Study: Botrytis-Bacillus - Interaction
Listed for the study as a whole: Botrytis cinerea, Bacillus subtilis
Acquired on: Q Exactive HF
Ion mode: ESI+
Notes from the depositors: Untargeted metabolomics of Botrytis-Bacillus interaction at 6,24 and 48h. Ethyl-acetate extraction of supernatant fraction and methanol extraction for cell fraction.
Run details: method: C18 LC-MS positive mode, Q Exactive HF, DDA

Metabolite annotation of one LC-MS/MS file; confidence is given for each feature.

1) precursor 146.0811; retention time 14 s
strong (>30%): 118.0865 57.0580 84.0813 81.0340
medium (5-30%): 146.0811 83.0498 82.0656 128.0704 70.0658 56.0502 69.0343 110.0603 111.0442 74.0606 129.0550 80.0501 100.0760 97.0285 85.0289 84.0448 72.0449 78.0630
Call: Tentative composition C6H12NO3+.
Possible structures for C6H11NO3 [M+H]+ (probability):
- NC1COC2C(O)COC12 0.11
- something else 0.89
Fragment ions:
- 56.0502: C3H6N+ (C3H6O3 lost)
- 69.0343: C4H5O+ (C2H7NO2 lost)
- 70.0658: C4H8N+ (C2H4O3 lost)
- 72.0449: C3H6NO+ (C3H6O2 lost)
- 74.0606: C3H8NO+ (C3H4O2 lost)
- 80.0501: C5H6N+ (CH6O3 lost)
- 81.0340: C5H5O+ (CH7NO2 lost)
- 82.0656: C5H8N+ (CH2O2 + H2O lost)
- 83.0498: C5H7O+ (CH5NO2 lost)
- 84.0448: C4H6NO+ (C2H6O2 lost)
- 84.0813: C5H10N+ (CH2O3 lost)
- 85.0289: C4H5O2+ (C2H7NO lost)
- 97.0285: C5H5O2+ (CH7NO lost)
- 100.0760: C5H10NO+ (CH2O2 lost)
- 110.0603: C6H8NO+ (2 H2O lost)
- 111.0442: C6H7O2+ (H2O + NH3 lost)
- 118.0865: C5H12NO2+ (CO lost)
- 128.0704: C6H10NO2+ (H2O lost)
- 129.0550: C6H9O3+ (NH3 lost)
- 146.0811: C6H12NO3+ (precursor)

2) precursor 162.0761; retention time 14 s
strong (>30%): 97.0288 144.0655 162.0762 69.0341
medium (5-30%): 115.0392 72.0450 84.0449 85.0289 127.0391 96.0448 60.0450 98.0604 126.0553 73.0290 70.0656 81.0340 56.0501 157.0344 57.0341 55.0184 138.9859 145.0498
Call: Ion formula C6H12NO4+; adduct and structure open.
Fragment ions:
- 55.0184: C3H3O+
- 56.0501: C3H6N+
- 57.0341: C3H5O+
- 60.0450: C2H6NO+
- 69.0341: C4H5O+ (C2H7NO3 lost)
- 70.0656: C4H8N+ (C2H4O4 lost)
- 72.0450: C3H6NO+ (C3H6O3 lost)
- 73.0290: C3H5O2+ (C3H7NO2 lost)
- 81.0340: C5H5O+ (CH7NO3 lost)
- 84.0449: C4H6NO+ (C2H6O3 lost)
- 85.0289: C4H5O2+ (C2H7NO2 lost)
- 96.0448: C5H6NO+ (CH6O3 lost)
- 97.0288: C5H5O2+ (CH7NO2 lost)
- 98.0604: C5H8NO+ (CH2O2 + H2O lost)
- 115.0392: C5H7O3+ (CH5NO lost)
- 126.0553: C6H8NO2+ (2 H2O lost)
- 127.0391: C6H7O3+ (H2O + NH3 lost)
- 144.0655: C6H10NO3+ (H2O lost)
- 145.0498: C6H9O4+ (NH3 lost)
- 162.0762: C6H12NO4+ (precursor)

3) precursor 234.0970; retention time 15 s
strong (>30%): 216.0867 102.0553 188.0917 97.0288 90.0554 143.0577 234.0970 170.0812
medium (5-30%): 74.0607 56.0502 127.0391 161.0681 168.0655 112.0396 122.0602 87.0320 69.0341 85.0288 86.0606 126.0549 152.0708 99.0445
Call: Ion formula C9H16NO6+; adduct and structure open.
Fragment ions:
- 56.0502: C3H6N+
- 69.0341: C4H5O+
- 74.0607: C3H8NO+
- 85.0288: C4H5O2+
- 86.0606: C4H8NO+
- 90.0554: C3H8NO2+
- 97.0288: C5H5O2+
- 99.0445: C5H7O2+
- 102.0553: C4H8NO2+
- 112.0396: C5H6NO2+
- 122.0602: C7H8NO+
- 126.0549: C6H8NO2+
- 127.0391: C6H7O3+
- 152.0708: C8H10NO2+ (CH6O4 lost)
- 168.0655: C8H10NO3+ (CH6O3 lost)
- 170.0812: C8H12NO3+ (CH2O2 + H2O lost)
- 188.0917: C8H14NO4+ (CH2O2 lost)
- 216.0867: C9H14NO5+ (H2O lost)
- 234.0970: C9H16NO6+ (precursor)

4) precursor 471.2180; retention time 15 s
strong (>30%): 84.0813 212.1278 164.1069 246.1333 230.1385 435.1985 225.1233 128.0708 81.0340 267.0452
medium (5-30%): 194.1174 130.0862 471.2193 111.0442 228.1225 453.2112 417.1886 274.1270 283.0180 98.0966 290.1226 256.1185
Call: Likely formula C18H34N2O12 ([M+H]+, ion C18H35N2O12+).
Possible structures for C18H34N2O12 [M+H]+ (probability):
- O=C(O)C(CCCCNCC(=O)C(O)C(O)C(O)CO)NCC(=O)C(O)C(O)C(O)CO 0.44
- NC(CCCCNCC(=O)C(O)C(OC1OC(CO)C(O)C(O)C1O)C(O)CO)C(=O)O 0.11
- NC(CCCCNCC1(O)OCC(O)C(OC2OC(CO)C(O)C(O)C2O)C1O)C(=O)O 0.07
- something else 0.38
Fragment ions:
- 81.0340: C5H5O+
- 84.0813: C5H10N+
- 98.0966: C6H12N+
- 111.0442: C6H7O2+
- 128.0708: C6H10NO2+
- 130.0862: C6H12NO2+
- 164.1069: C10H14NO+
- 194.1174: C11H16NO2+
- 212.1278: C11H18NO3+
- 225.1233: C11H17N2O3+
- 230.1385: C11H20NO4+
- 246.1333: C11H20NO5+
- 256.1185: C12H18NO5+
- 283.0180: C7H9NO11+•
- 417.1886: C18H29N2O9+ (3 H2O lost)
- 435.1985: C18H31N2O10+ (2 H2O lost)
- 471.2193: C18H35N2O12+ (precursor)

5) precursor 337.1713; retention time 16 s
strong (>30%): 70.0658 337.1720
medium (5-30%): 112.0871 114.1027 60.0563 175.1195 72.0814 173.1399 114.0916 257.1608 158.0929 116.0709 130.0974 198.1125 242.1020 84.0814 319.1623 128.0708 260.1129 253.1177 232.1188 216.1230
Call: Likely formula C12H24N4O7 ([M+H]+, ion C12H25N4O7+).
Possible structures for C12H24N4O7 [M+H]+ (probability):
- N2-Fructopyranosylarginine, N=C(N)NCCCC(NCC1(O)OCC(O)C(O)C1O)C(=O)O 0.22
- NC(N)=NCCCC(NCC(=O)C(O)C(O)C(O)CO)C(=O)O 0.09
- NC(N)=NCCCC(NC1C(O)OC(CO)C(O)C1O)C(=O)O 0.05
- something else 0.64
Fragment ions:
- 70.0658: C4H8N+
- 72.0814: C4H10N+
- 84.0814: C5H10N+
- 112.0871: C5H10N3+
- 114.0916: C6H12NO+
- 114.1027: C5H12N3+
- 116.0709: C5H10NO2+
- 128.0708: C6H10NO2+
- 130.0974: C5H12N3O+
- 158.0929: C6H12N3O2+
- 173.1399: C7H17N4O+
- 175.1195: C6H15N4O2+
- 198.1125: C10H16NO3+
- 216.1230: C10H18NO4+
- 232.1188: C10H18NO5+
- 242.1020: C11H16NO5+ (CH9N3O2 lost)
- 257.1608: C11H21N4O3+ (CH4O4 lost)
- 260.1129: C11H18NO6+ (CH7N3O lost)
- 319.1623: C12H23N4O6+ (H2O lost)
- 337.1720: C12H25N4O7+ (precursor)

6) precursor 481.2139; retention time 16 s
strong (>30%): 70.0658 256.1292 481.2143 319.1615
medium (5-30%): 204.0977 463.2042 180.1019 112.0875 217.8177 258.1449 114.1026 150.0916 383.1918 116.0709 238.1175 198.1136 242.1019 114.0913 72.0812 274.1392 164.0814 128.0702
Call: Likely formula C18H32N4O11 ([M+H]+, ion C18H33N4O11+).
Fragment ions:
- 70.0658: C4H8N+
- 72.0812: C4H10N+
- 112.0875: C5H10N3+
- 114.0913: C6H12NO+
- 114.1026: C5H12N3+
- 116.0709: C5H10NO2+
- 128.0702: C6H10NO2+
- 150.0916: C9H12NO+
- 164.0814: C8H10N3O+
- 180.1019: C10H14NO2+
- 198.1136: C10H16NO3+
- 204.0977: C7H14N3O4+
- 256.1292: C11H18N3O4+
- 258.1449: C11H20N3O4+
- 319.1615: C12H23N4O6+
- 383.1918: C16H31O10+ (C2H2N4O lost)
- 463.2042: C18H31N4O10+ (H2O lost)
- 481.2143: C18H33N4O11+ (precursor)

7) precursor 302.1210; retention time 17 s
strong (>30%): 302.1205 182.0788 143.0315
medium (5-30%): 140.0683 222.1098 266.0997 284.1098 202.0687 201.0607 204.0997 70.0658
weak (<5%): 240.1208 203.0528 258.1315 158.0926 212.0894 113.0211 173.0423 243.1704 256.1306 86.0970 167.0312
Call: Likely formula C11H21NO7 ([M+Na]+, ion C11H21NNaO7+).
Possible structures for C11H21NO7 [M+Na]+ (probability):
- CC(C)C(NC(C=O)C(O)C(O)C(O)CO)C(=O)O 0.13
- N-(1-deoxy-fructopyranos-1-yl)-valine betaine, CC(C)C(NCC1(O)OCC(O)C(O)C1O)C(=O)O 0.05
- something else 0.82
Fragment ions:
- 70.0658: C4H8N+
- 86.0970: C5H12N+
- 113.0211: C3H6NaO3+
- 140.0683: C5H11NNaO2+
- 143.0315: C4H8NaO4+
- 167.0312: C6H8NaO4+
- 173.0423: C5H10NaO5+
- 182.0788: C7H13NNaO3+
- 202.0687: C6H13NNaO5+
- 203.0528: C6H12NaO6+ (C5H9NO lost)
- 212.0894: C8H15NNaO4+ (C3H6O3 lost)
- 222.1098: C10H17NNaO3+ (CH4O4 lost)
- 240.1208: C10H19NNaO4+ (CH2O3 lost)
- 258.1315: C10H21NNaO5+ (CO2 lost)
- 302.1205: C11H21NNaO7+ (precursor)

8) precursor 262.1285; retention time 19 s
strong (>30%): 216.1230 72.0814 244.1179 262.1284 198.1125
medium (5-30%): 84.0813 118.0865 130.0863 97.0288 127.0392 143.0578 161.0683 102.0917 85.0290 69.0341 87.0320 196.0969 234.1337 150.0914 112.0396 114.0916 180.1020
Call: Ion formula C11H20NO6+; adduct and structure open. Likely class: Carboxylic acids and derivatives.
Fragment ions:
- 69.0341: C4H5O+
- 72.0814: C4H10N+
- 84.0813: C5H10N+
- 85.0290: C4H5O2+
- 97.0288: C5H5O2+
- 102.0917: C5H12NO+
- 112.0396: C5H6NO2+
- 114.0916: C6H12NO+
- 118.0865: C5H12NO2+
- 127.0392: C6H7O3+
- 130.0863: C6H12NO2+
- 150.0914: C9H12NO+
- 180.1020: C10H14NO2+ (CH6O4 lost)
- 196.0969: C10H14NO3+ (CH6O3 lost)
- 198.1125: C10H16NO3+ (CH2O2 + H2O lost)
- 216.1230: C10H18NO4+ (CH2O2 lost)
- 234.1337: C10H20NO5+ (CO lost)
- 244.1179: C11H18NO5+ (H2O lost)
- 262.1284: C11H20NO6+ (precursor)

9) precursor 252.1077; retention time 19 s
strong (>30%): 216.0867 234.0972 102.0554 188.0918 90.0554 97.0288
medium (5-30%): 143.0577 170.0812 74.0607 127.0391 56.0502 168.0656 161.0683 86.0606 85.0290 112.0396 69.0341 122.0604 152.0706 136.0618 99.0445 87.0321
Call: Likely formula C9H17NO7 ([M+H]+, ion C9H18NO7+).
Possible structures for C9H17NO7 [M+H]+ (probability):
- N-(1-Deoxy-1-fructosyl)alanine, CC(NCC1(O)OC(CO)C(O)C1O)C(=O)O 0.17
- N-(1-deoxy-fructopyranos-1-yl)-alanine betaine, CC(NCC1(O)OCC(O)C(O)C1O)C(=O)O 0.11
- CC(NCC(=O)C(O)C(O)C(O)CO)C(=O)O 0.06
- CC(NC(C=O)C(O)C(O)C(O)CO)C(=O)O 0.04
- CC(NC1(CO)OCC(O)C(O)C1O)C(=O)O 0.04
- something else 0.58
Fragment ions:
- 56.0502: C3H6N+
- 69.0341: C4H5O+
- 74.0607: C3H8NO+
- 85.0290: C4H5O2+
- 86.0606: C4H8NO+
- 90.0554: C3H8NO2+
- 97.0288: C5H5O2+
- 99.0445: C5H7O2+
- 102.0554: C4H8NO2+
- 112.0396: C5H6NO2+
- 122.0604: C7H8NO+
- 127.0391: C6H7O3+
- 152.0706: C8H10NO2+
- 168.0656: C8H10NO3+ (CH8O4 lost)
- 170.0812: C8H12NO3+ (CH6O4 lost)
- 188.0918: C8H14NO4+ (CH2O2 + H2O lost)
- 216.0867: C9H14NO5+ (2 H2O lost)
- 234.0972: C9H16NO6+ (H2O lost)

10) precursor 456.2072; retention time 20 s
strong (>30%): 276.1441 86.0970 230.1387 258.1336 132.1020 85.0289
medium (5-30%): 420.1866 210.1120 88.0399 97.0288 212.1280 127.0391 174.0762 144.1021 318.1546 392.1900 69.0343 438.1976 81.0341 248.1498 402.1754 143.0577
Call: Likely formula C18H33NO12 ([M+H]+, ion C18H34NO12+).
Fragment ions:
- 69.0343: C4H5O+
- 81.0341: C5H5O+
- 85.0289: C4H5O2+
- 86.0970: C5H12N+
- 88.0399: C3H6NO2+
- 97.0288: C5H5O2+
- 127.0391: C6H7O3+
- 132.1020: C6H14NO2+
- 144.1021: C7H14NO2+
- 174.0762: C7H12NO4+
- 210.1120: C11H16NO3+
- 212.1280: C11H18NO3+
- 230.1387: C11H20NO4+
- 248.1498: C11H22NO5+
- 258.1336: C12H20NO5+
- 276.1441: C12H22NO6+
- 318.1546: C14H24NO7+
- 402.1754: C18H28NO9+ (3 H2O lost)
- 420.1866: C18H30NO10+ (2 H2O lost)
- 438.1976: C18H32NO11+ (H2O lost)

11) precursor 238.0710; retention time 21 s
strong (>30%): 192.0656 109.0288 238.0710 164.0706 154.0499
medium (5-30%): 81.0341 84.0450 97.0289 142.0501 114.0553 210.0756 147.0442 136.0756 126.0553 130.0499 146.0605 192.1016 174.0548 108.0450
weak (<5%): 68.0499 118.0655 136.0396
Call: Likely formula C11H11NO5 ([M+H]+, ion C11H12NO5+). Likely class: Carboxylic acids and derivatives.
Possible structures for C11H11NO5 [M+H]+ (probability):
- O=C(CN1C(=O)CCC1C(=O)O)c1ccco1 0.38
- something else 0.62
Fragment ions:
- 81.0341: C5H5O+
- 84.0450: C4H6NO+
- 97.0289: C5H5O2+
- 108.0450: C6H6NO+
- 109.0288: C6H5O2+
- 114.0553: C5H8NO2+
- 126.0553: C6H8NO2+
- 130.0499: C5H8NO3+
- 136.0756: C8H10NO+
- 142.0501: C6H8NO3+ (C5H4O2 lost)
- 146.0605: C9H8NO+ (C2H4O4 lost)
- 147.0442: C9H7O2+ (C2H5NO3 lost)
- 154.0499: C7H8NO3+ (C4H4O2 lost)
- 164.0706: C9H10NO2+ (C2H2O3 lost)
- 174.0548: C10H8NO2+ (CH2O2 + H2O lost)
- 192.0656: C10H10NO3+ (CH2O2 lost)
- 210.0756: C10H12NO4+ (CO lost)
- 238.0710: C11H12NO5+ (precursor)

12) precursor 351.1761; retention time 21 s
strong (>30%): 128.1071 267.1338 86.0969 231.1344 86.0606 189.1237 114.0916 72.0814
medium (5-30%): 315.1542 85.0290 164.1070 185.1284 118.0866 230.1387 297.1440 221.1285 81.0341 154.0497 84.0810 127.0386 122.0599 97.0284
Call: Likely formula C14H26N2O8 ([M+H]+, ion C14H27N2O8+). Likely class: Carboxylic acids and derivatives.
Fragment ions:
- 72.0814: C4H10N+
- 81.0341: C5H5O+
- 84.0810: C5H10N+
- 85.0290: C4H5O2+
- 86.0606: C4H8NO+
- 86.0969: C5H12N+
- 97.0284: C5H5O2+
- 114.0916: C6H12NO+
- 118.0866: C5H12NO2+
- 122.0599: C7H8NO+
- 127.0386: C6H7O3+
- 128.1071: C7H14NO+
- 154.0497: C7H8NO3+
- 164.1070: C10H14NO+
- 185.1284: C9H17N2O2+
- 189.1237: C8H17N2O3+
- 221.1285: C12H17N2O2+
- 230.1387: C11H20NO4+
- 231.1344: C10H19N2O4+
- 267.1338: C13H19N2O4+ (CH8O4 lost)

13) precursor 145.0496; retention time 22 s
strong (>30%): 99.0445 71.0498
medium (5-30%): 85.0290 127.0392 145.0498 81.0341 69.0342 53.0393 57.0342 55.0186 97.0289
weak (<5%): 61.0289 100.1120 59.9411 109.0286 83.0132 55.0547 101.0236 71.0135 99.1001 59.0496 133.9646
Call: Level 3: related to the [M+H-H2O]+ ion of Monomethyl glutaric acid, COC(=O)CCCC(=O)O, with +O (+15.9949 Da). That gives C6H9O4+. Suggests an extra oxygen (hydroxylated or oxidized form). The formula is firmer than the structure.
Fragment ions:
- 53.0393: C4H5+ (C2H4O4 lost)
- 55.0186: C3H3O+ (C3H6O3 lost)
- 55.0547: C4H7+ (C2H2O4 lost)
- 57.0342: C3H5O+ (C3H4O3 lost)
- 61.0289: C2H5O2+ (C4H4O2 lost)
- 69.0342: C4H5O+ (C2H4O3 lost)
- 71.0135: C3H3O2+ (C3H6O2 lost)
- 71.0498: C4H7O+ (C2H2O3 lost)
- 81.0341: C5H5O+ (CH2O2 + H2O lost)
- 85.0290: C4H5O2+ (C2H4O2 lost)
- 97.0289: C5H5O2+ (CH4O2 lost)
- 99.0445: C5H7O2+ (CH2O2 lost)
- 101.0236: C4H5O3+ (C2H4O lost)
- 127.0392: C6H7O3+ (H2O lost)
- 145.0498: C6H9O4+ (precursor)

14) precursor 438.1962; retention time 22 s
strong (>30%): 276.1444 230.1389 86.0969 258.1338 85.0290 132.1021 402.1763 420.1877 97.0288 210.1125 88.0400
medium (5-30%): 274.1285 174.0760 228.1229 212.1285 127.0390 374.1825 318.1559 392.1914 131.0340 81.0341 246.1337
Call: Ion formula C18H32NO11+; adduct and structure open.
Fragment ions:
- 81.0341: C5H5O+
- 85.0290: C4H5O2+
- 86.0969: C5H12N+
- 88.0400: C3H6NO2+
- 97.0288: C5H5O2+
- 127.0390: C6H7O3+
- 131.0340: C5H7O4+
- 132.1021: C6H14NO2+
- 174.0760: C7H12NO4+
- 210.1125: C11H16NO3+
- 212.1285: C11H18NO3+
- 228.1229: C11H18NO4+
- 230.1389: C11H20NO4+
- 246.1337: C11H20NO5+
- 258.1338: C12H20NO5+
- 274.1285: C12H20NO6+
- 276.1444: C12H22NO6+
- 318.1559: C14H24NO7+
- 374.1825: C17H28NO8+ (CH2O2 + H2O lost)
- 392.1914: C17H30NO9+ (CH2O2 lost)
- 402.1763: C18H28NO9+ (2 H2O lost)
- 420.1877: C18H30NO10+ (H2O lost)

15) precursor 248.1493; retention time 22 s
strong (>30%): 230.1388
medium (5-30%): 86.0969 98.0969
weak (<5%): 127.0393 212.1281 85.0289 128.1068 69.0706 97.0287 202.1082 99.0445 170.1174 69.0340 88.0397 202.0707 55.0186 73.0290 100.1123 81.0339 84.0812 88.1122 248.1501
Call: Ion formula C11H22NO5+; adduct and structure open.
Fragment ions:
- 86.0969: C5H12N+
- 98.0969: C6H12N+
- 230.1388: C11H20NO4+ (H2O lost)
- 248.1501: C11H22NO5+ (precursor)

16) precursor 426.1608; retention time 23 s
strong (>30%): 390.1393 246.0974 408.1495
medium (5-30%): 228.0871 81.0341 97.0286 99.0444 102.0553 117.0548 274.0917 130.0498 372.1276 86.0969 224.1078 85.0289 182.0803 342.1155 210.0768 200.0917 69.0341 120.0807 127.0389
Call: Ion formula C16H28NO12+; adduct and structure open.
Fragment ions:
- 69.0341: C4H5O+
- 81.0341: C5H5O+
- 85.0289: C4H5O2+
- 86.0969: C5H12N+
- 97.0286: C5H5O2+
- 99.0444: C5H7O2+
- 102.0553: C4H8NO2+
- 117.0548: C5H9O3+
- 120.0807: C8H10N+
- 127.0389: C6H7O3+
- 130.0498: C5H8NO3+
- 200.0917: C9H14NO4+
- 210.0768: C10H12NO4+
- 224.1078: C15H14NO+
- 228.0871: C10H14NO5+
- 246.0974: C10H16NO6+
- 390.1393: C16H24NO10+ (2 H2O lost)

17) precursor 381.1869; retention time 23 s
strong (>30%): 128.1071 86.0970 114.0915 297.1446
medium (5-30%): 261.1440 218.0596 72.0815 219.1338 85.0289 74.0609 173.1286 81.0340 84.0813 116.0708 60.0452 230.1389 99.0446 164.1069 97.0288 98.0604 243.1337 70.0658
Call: Likely formula C15H28N2O9 ([M+H]+, ion C15H29N2O9+).
Fragment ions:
- 60.0452: C2H6NO+
- 70.0658: C4H8N+
- 72.0815: C4H10N+
- 74.0609: C3H8NO+
- 81.0340: C5H5O+
- 84.0813: C5H10N+
- 85.0289: C4H5O2+
- 86.0970: C5H12N+
- 97.0288: C5H5O2+
- 98.0604: C5H8NO+
- 99.0446: C5H7O2+
- 114.0915: C6H12NO+
- 116.0708: C5H10NO2+
- 128.1071: C7H14NO+
- 164.1069: C10H14NO+
- 173.1286: C8H17N2O2+
- 219.1338: C9H19N2O4+
- 230.1389: C11H20NO4+
- 243.1337: C11H19N2O4+
- 297.1446: C14H21N2O5+ (CH8O4 lost)

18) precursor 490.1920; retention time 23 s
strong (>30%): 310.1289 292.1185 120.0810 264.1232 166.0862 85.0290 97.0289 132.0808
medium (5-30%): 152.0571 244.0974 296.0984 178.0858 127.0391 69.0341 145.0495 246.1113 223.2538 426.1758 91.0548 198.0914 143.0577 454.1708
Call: Likely formula C21H31NO12 ([M+H]+, ion C21H32NO12+).
Possible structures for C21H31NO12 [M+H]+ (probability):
- O=C(O)C(Cc1ccccc1)NCC1(O)OCC(O)C(OC2OC(CO)C(O)C(O)C2O)C1O 0.19
- O=C(O)C(Cc1ccccc1)NCC1(O)OC(CO)C(OC2OC(CO)C(O)C(O)C2O)C1O (in silico) 0.05
- something else 0.76
Fragment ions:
- 69.0341: C4H5O+
- 85.0290: C4H5O2+
- 91.0548: C7H7+
- 97.0289: C5H5O2+
- 120.0810: C8H10N+
- 127.0391: C6H7O3+
- 132.0808: C9H10N+
- 145.0495: C6H9O4+
- 166.0862: C9H12NO2+
- 178.0858: C10H12NO2+
- 198.0914: C13H12NO+
- 244.0974: C14H14NO3+
- 264.1232: C14H18NO4+
- 292.1185: C15H18NO5+
- 296.0984: C10H18NO9+
- 310.1289: C15H20NO6+
- 426.1758: C20H28NO9+ (CH2O2 + H2O lost)
- 454.1708: C21H28NO10+ (2 H2O lost)

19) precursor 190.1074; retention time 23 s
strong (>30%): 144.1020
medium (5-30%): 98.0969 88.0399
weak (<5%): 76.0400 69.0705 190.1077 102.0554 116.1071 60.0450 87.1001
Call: Ion formula C8H16NO4+; adduct and structure open.
Fragment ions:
- 88.0399: C3H6NO2+
- 98.0969: C6H12N+ (C2H4O4 lost)
- 144.1020: C7H14NO2+ (CH2O2 lost)
- 190.1077: C8H16NO4+ (precursor)

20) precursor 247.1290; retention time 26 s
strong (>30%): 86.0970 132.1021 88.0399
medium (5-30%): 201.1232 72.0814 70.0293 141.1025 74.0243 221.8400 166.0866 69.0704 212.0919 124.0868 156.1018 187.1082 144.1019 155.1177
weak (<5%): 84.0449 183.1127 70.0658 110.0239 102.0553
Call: Likely formula C10H18N2O5 ([M+H]+, ion C10H19N2O5+).
Possible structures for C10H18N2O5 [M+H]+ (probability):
- beta-Aspartylleucine, CC(C)CC(NC(=O)CC(N)C(=O)O)C(=O)O 0.43
- Asp-Ile, CCC(C)C(NC(=O)C(N)CC(=O)O)C(=O)O 0.03
- something else 0.54
Fragment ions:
- 69.0704: C5H9+
- 70.0293: C3H4NO+
- 70.0658: C4H8N+
- 72.0814: C4H10N+
- 74.0243: C2H4NO2+
- 84.0449: C4H6NO+
- 86.0970: C5H12N+
- 88.0399: C3H6NO2+
- 132.1021: C6H14NO2+
- 141.1025: C7H13N2O+
- 144.1019: C7H14NO2+
- 155.1177: C8H15N2O+ (C2H4O4 lost)
- 156.1018: C8H14NO2+ (C2H5NO3 lost)
- 166.0866: C9H12NO2+ (CH7NO3 lost)
- 183.1127: C9H15N2O2+ (CH2O2 + H2O lost)
- 187.1082: C8H15N2O3+ (C2H4O2 lost)
- 201.1232: C9H17N2O3+ (CH2O2 lost)
- 212.0919: C10H14NO4+ (H2O + NH3 lost)

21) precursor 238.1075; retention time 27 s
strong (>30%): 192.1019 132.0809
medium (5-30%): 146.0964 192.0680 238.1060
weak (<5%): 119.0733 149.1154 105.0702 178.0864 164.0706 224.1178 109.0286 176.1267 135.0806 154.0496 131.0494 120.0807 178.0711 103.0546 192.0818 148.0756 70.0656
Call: C12H15NO4, [M+H]+: CC(NC(Cc1ccccc1)C(=O)O)C(=O)O or an isomer (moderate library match).
Fragment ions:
- 103.0546: C8H7+
- 105.0702: C8H9+
- 131.0494: C9H7O+
- 132.0809: C9H10N+
- 135.0806: C9H11O+
- 178.0864: C10H12NO2+ (C2H4O2 lost)
- 192.1019: C11H14NO2+ (CH2O2 lost)
- 238.1060: C12H16NO4+ (precursor)

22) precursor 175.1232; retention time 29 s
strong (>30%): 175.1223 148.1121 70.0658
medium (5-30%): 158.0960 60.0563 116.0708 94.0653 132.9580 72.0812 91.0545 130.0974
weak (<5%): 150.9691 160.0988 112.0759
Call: Ion formula C11H15N2+; adduct and structure open.
Fragment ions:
- 70.0658: C4H8N+
- 72.0812: C4H10N+
- 91.0545: C7H7+ (C4H8N2 lost)
- 94.0653: C6H8N+ (C5H7N lost)
- 148.1121: C10H14N+ (HCN lost)
- 158.0960: C11H12N+ (NH3 lost)
- 175.1223: C11H15N2+ (precursor)

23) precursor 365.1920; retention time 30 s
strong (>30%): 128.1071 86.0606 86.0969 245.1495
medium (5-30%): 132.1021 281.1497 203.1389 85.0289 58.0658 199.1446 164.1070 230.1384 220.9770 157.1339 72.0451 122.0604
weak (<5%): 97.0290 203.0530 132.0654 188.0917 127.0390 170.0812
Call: Likely formula C15H28N2O8 ([M+H]+, ion C15H29N2O8+).
Fragment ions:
- 58.0658: C3H8N+
- 72.0451: C3H6NO+
- 85.0289: C4H5O2+
- 86.0606: C4H8NO+
- 86.0969: C5H12N+
- 97.0290: C5H5O2+
- 122.0604: C7H8NO+
- 127.0390: C6H7O3+
- 128.1071: C7H14NO+
- 132.0654: C5H10NO3+
- 132.1021: C6H14NO2+
- 157.1339: C8H17N2O+
- 164.1070: C10H14NO+
- 170.0812: C8H12NO3+
- 188.0917: C8H14NO4+
- 199.1446: C10H19N2O2+
- 203.1389: C9H19N2O3+
- 230.1384: C11H20NO4+
- 245.1495: C11H21N2O4+
- 281.1497: C14H21N2O4+ (CH8O4 lost)

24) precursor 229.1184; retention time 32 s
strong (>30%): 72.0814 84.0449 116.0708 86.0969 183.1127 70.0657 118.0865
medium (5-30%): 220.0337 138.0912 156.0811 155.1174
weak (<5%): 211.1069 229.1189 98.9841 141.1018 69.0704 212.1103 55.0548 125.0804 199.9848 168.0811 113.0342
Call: Ion formula C10H17N2O4+; adduct and structure open.
Fragment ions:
- 70.0657: C4H8N+
- 72.0814: C4H10N+
- 84.0449: C4H6NO+
- 86.0969: C5H12N+
- 116.0708: C5H10NO2+
- 118.0865: C5H12NO2+
- 138.0912: C8H12NO+ (C2H5NO3 lost)
- 155.1174: C8H15N2O+ (C2H2O3 lost)
- 183.1127: C9H15N2O2+ (CH2O2 lost)
- 229.1189: C10H17N2O4+ (precursor)

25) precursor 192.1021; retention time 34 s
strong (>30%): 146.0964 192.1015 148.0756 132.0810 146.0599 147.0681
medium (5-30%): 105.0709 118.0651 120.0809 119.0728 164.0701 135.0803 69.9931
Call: Ion formula C11H14NO2+; adduct and structure open. May be an in-source fragment.
Fragment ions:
- 69.9931: C2NO2+
- 105.0709: C8H9+ (C3H5NO2 lost)
- 118.0651: C8H8N+ (C3H6O2 lost)
- 119.0728: C8H9N+•
- 120.0809: C8H10N+ (C3H4O2 lost)
- 132.0810: C9H10N+ (C2H4O2 lost)
- 135.0803: C9H11O+ (C2H3NO lost)
- 146.0599: C9H8NO+ (C2H6O lost)
- 146.0964: C10H12N+ (CH2O2 lost)
- 147.0681: C9H9NO+•
- 148.0756: C9H10NO+ (C2H4O lost)
- 164.0701: C9H10NO2+ (C2H4 lost)
- 192.1015: C11H14NO2+ (precursor)
